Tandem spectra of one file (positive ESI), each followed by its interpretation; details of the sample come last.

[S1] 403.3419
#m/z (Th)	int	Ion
88.1075	33
283.2625	97	C18H35O2+ (loss of C5H12O3)
284.2678	83
341.3589	62
385.3306	999	C23H45O4+ (loss of H2O)
386.2006	41
403.3404	260	precursor
Result: C23H47O5+; most likely C23H46O5 as [M+H]+. No structure assigned. Likely class: Fatty Acyls. It comes off at 213 s.
Ranked candidates for C23H46O5 [M+H]+: 16% [3-hydroxy-2,2-bis(hydroxymethyl)propyl] octadecanoate, CCCCCCCCCCCCCCCCCC(=O)OCC(CO)(CO)CO | 4% CC(CCC(C(=O)OCC(CO)(CO)CO)C(C)CC(C)(C)C)CC(C)(C)C | 80% something else

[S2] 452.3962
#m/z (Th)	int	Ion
71.0882	77
89.0593	161
133.0882	363
177.1134	91
239.1474	904	C10H23O6+
434.3605	48
435.3682	999	C24H51O6+ (loss of NH3)
452.3910	672	precursor
Result: Composition C24H54NO6+; not identified further. Likely class: Organooxygen compounds. It comes off at 214 s.

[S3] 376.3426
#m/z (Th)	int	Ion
57.0709	35
95.0852	44	C7H11+
256.9619	80
267.2676	244	C18H35O+ (loss of C3H11NO3)
285.2779	41	C18H37O2+ (loss of C3H9NO2)
341.3043	999	C21H41O3+ (loss of H2O + NH3)
359.3146	517	C21H43O4+ (loss of NH3)
376.3394	54	precursor
Result: C21H46NO4+; most likely C21H42O4 as [M+NH4]+. No structure assigned. Likely class: Glycerolipids. It comes off at 222 s.

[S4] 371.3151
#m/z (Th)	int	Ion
55.0595	34
57.0708	68	C4H9+
59.0632	95
71.0851	85	C5H11+
101.0603	202	C5H9O2+
111.0435	235	C6H7O2+
129.0536	999	C6H9O3+
147.0642	380	C6H11O4+
175.0741	43
241.1772	230	C14H25O3+ (loss of C8H18O)
259.1900	413	C14H27O4+ (loss of C8H16)
266.9970	88
310.8816	44
321.2778	33
339.2918	34
353.3051	70
353.3584	46
354.3444	70
355.0685	154
355.2154	55
356.2278	102
371.3109	792	precursor
Result: Formula C22H42O4, ion [M+H]+. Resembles Di(2-ethylhexyl) adipate (CCCCC(CC)COC(=O)CCCCC(=O)OCC(CC)CCCC) but not peak for peak; possibly an isomer. Belongs to Lipids and lipid-like molecules / Fatty Acyls. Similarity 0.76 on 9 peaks. It comes off at 228 s.

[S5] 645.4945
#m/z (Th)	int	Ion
124.9994	21
184.0724	588	C5H15NO4P+
627.4824	31	C35H68N2O5P+ (loss of H2O)
628.4231	22
645.4944	999	precursor
Result: Fragments are those of a sphingomyelin. Mass fits SM 30:2;O2, C35H69N2O6P, as [M+H]+. It comes off at 229 s.

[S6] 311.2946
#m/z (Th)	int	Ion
55.0559	15
57.0713	49
67.0558	6
67.0616	11
69.0700	59	C5H9+
71.0873	31
81.0722	46
83.0813	6
85.1009	31	C6H13+
97.0651	20	C6H9O+
109.1014	36	C8H13+
123.1159	68	C9H15+ (loss of C11H24O2)
125.0917	8
137.1318	16	C10H17+ (loss of C10H22O2)
149.1312	12	C11H17+ (loss of C9H22O2)
179.1777	9	C13H23+ (loss of C7H16O2)
211.2044	40	C14H27O+ (loss of C6H12O)
219.2081	20
239.2350	172	C16H31O+ (loss of C4H8O)
293.2839	152	C20H37O+ (loss of H2O)
294.1789	58
311.2936	999	precursor
Result: Composition C20H39O2+; not identified further. It comes off at 238 s.

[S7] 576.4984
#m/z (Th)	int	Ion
123.1161	30
137.1319	31
261.2202	30
279.2306	751	C18H31O2+
447.3452	63	C28H47O4+ (loss of C8H19N)
523.4503	44	C36H59O2+ (loss of 2 H2O + NH3)
541.4595	145	C36H61O3+ (loss of H2O + NH3)
559.4699	999	C36H63O4+ (loss of NH3)
576.4962	864	precursor
Result: C36H66NO4+; most likely C36H62O4 as [M+NH4]+. No structure assigned. Likely class: Fatty Acyls. It comes off at 242 s.

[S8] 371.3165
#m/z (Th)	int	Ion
57.0716	56
71.0864	46	C5H11+
83.0494	62	C5H7O+
101.0600	180	C5H9O2+
111.0436	219	C6H7O2+
129.0540	999	C6H9O3+
147.0642	313	C6H11O4+
241.1792	217	C14H25O3+ (loss of C8H18O)
259.1893	266	C14H27O4+ (loss of C8H16)
371.3147	529	precursor
Result: C22H43O4+; most likely C22H42O4 as [M+H]+. No structure assigned. Likely class: Fatty Acyls. It comes off at 253 s.
Ranked candidates for C22H42O4 [M+H]+: 30% Di(2-ethylhexyl) adipate, CCCCC(CC)COC(=O)CCCCC(=O)OCC(CC)CCCC | 12% Dioctyl adipate, CCCCCCCCOC(=O)CCCCC(=O)OCCCCCCCC | 4% bis(6-methylheptyl) hexanedioate, CC(C)CCCCCOC(=O)CCCCC(=O)OCCCCCC(C)C | 54% something else

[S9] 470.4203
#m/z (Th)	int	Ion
59.0616	25
100.1119	753	C6H14N+
121.1016	26
137.1321	34	C10H17+
228.2316	55	C14H30NO+
351.2584	134
369.2282	56
393.2431	23
393.2711	46
410.2128	41
410.2874	41
410.9207	24
411.2684	35
421.3658	275	C27H49O3+ (loss of CH7NO)
435.2711	49
452.3775	37
453.2251	25
453.3948	121	C28H53O4+ (loss of NH3)
470.4203	999	precursor
Result: Composition C28H56NO4+; not identified further. It comes off at 254 s.

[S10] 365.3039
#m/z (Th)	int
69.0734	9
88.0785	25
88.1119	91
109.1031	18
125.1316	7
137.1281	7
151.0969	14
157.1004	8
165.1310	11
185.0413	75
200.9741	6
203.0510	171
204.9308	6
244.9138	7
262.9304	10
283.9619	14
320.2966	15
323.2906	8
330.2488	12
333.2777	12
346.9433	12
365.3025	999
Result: Unassigned. It comes off at 255 s.

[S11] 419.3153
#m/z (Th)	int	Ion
57.0715	98
71.0875	172
81.0698	74	C6H9+
85.1005	125	C6H13+
127.1467	159	C9H19+
147.0171	75
147.1139	133
148.1220	100
149.0218	999	C8H5O3+
167.0342	97	C8H7O4+
215.1387	60
225.0542	123
263.2427	89
265.2547	89
275.1624	281	C17H23O3+ (loss of C9H20O)
281.1281	69
293.1727	82	C17H25O4+ (loss of C9H18)
306.0356	96
337.1859	138
358.9243	78
363.0980	201
419.3158	397	precursor
Result: C26H43O4+; most likely C26H42O4 as [M+H]+. No structure assigned. Likely class: Benzene and substituted derivatives. It comes off at 274 s.
Ranked candidates for C26H42O4 [M+H]+: 12% Diisononyl phthalate, CC(C)CCCCCCOC(=O)c1ccccc1C(=O)OCCCCCCC(C)C | 7% bis(4,6-dimethylheptyl) benzene-1,2-dicarboxylate, CC(C)CC(C)CCCOC(=O)c1ccccc1C(=O)OCCCC(C)CC(C)C | 5% bis(4,5-dimethylheptyl) benzene-1,2-dicarboxylate, CCC(C)C(C)CCCOC(=O)c1ccccc1C(=O)OCCCC(C)C(C)CC | 3% bis(4,5,5-trimethylhexyl) benzene-1,2-dicarboxylate, CC(CCCOC(=O)c1ccccc1C(=O)OCCCC(C)C(C)(C)C)C(C)(C)C | 73% something else

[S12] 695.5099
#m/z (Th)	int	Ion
512.4432	249
636.4357	315	C34H64NNaO6P+ (loss of C3H9N)
695.5100	999	precursor
Result: C37H73N2NaO6P+; most likely C37H73N2O6P as [M+Na]+. No structure assigned. Likely class: Sphingolipids. It comes off at 275 s.

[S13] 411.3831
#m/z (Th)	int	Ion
57.0718	50
67.0539	78	C5H7+
109.1015	999	C8H13+
127.1109	226	C8H15O+
267.2654	74	C18H35O+ (loss of C8H16O2)
393.3727	284	C26H49O2+ (loss of H2O)
411.3817	926	precursor
Result: Composition C26H51O3+; not identified further. Likely class: Fatty Acyls. It comes off at 276 s.

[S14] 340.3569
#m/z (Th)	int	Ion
88.0757	6
270.2749	6
284.2943	179	C18H38NO+ (loss of C4H8)
298.1326	10
340.3572	999	precursor
Result: Composition C22H46NO+; not identified further. It comes off at 278 s.

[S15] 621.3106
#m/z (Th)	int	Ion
159.0795	14
213.1625	15
215.1424	41	C15H19O+
223.0512	108	C11H12O3P+
241.0617	17
241.1943	14
243.1736	17
271.2050	91	C19H27O+
279.1140	120
297.1243	19
321.0283	13
335.1768	119
377.0913	17
397.0600	36	C17H19O7P2+
433.1535	72	C19H31O7P2+ (loss of C14H20)
453.1227	164	C21H27O7P2+ (loss of C12H24)
509.1849	438	C25H35O7P2+ (loss of C8H16)
565.2474	280	C29H43O7P2+ (loss of C4H8)
621.3094	999	precursor
Result: C33H51O7P2+; most likely C33H50O7P2 as [M+H]+. No structure assigned. Likely class: Benzene and substituted derivatives. It comes off at 279 s.
Ranked candidates for C33H50O7P2 [M+H]+: 30% CC(C)(C)c1ccc(OP2OCC3(CO2)COP(=O)(Oc2ccc(C(C)(C)C)cc2C(C)(C)C)OC3)c(C(C)(C)C)c1 | 4% CC(C)(C)c1ccc(OP2(=O)OCC3(CO2)COP(=O)(c2ccc(C(C)(C)C)cc2C(C)(C)C)OC3)c(C(C)(C)C)c1 (in silico) | 66% something else

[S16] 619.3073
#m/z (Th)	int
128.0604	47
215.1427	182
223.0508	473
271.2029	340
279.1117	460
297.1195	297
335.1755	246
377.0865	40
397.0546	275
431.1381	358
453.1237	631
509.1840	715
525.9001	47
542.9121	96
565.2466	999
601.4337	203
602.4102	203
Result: Unassigned. It comes off at 284 s.

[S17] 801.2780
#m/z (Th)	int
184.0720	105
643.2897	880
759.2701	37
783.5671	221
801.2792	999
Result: Unassigned. It comes off at 285 s.

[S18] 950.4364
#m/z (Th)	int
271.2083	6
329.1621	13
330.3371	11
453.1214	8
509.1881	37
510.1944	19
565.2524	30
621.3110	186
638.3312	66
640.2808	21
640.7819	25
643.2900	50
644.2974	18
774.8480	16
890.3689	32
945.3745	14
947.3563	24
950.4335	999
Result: Not annotated. It comes off at 285 s.

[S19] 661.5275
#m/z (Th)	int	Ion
184.0725	682	C5H15NO4P+
661.5270	999	precursor
Result: SM 31:1;O2, C36H73N2O6P, [M+H]+; sphingomyelin by its class-specific fragments. Only the total of carbons and double bonds is known. It comes off at 290 s.

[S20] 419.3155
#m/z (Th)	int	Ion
57.0713	60
71.0866	209
85.1028	119
121.0266	44
127.1462	103
149.0224	999	C8H5O3+
275.1641	274	C17H23O3+ (loss of C9H20O)
293.1751	103	C17H25O4+ (loss of C9H18)
358.9665	32
419.3163	619	precursor
Result: Composition C26H43O4+; not identified further. This ion alone may not settle the call. It comes off at 295 s.

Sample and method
Organism or sample type: Homo sapiens
Study design: Serum lipidomics of patients with secondary progressive multiple sclerosis (SPMS) compared with benign multiple sclerosis (BMS). The aim is to find lipid biomarkers that distinguish SPMS from BMS. Pooled plasma, lipid standards and experiment pool runs serve as controls.
Preparation in this study: Serum lipid extraction.
Method: LC-QTOF positive mode
Clinical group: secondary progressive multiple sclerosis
Material: serum
Dataset: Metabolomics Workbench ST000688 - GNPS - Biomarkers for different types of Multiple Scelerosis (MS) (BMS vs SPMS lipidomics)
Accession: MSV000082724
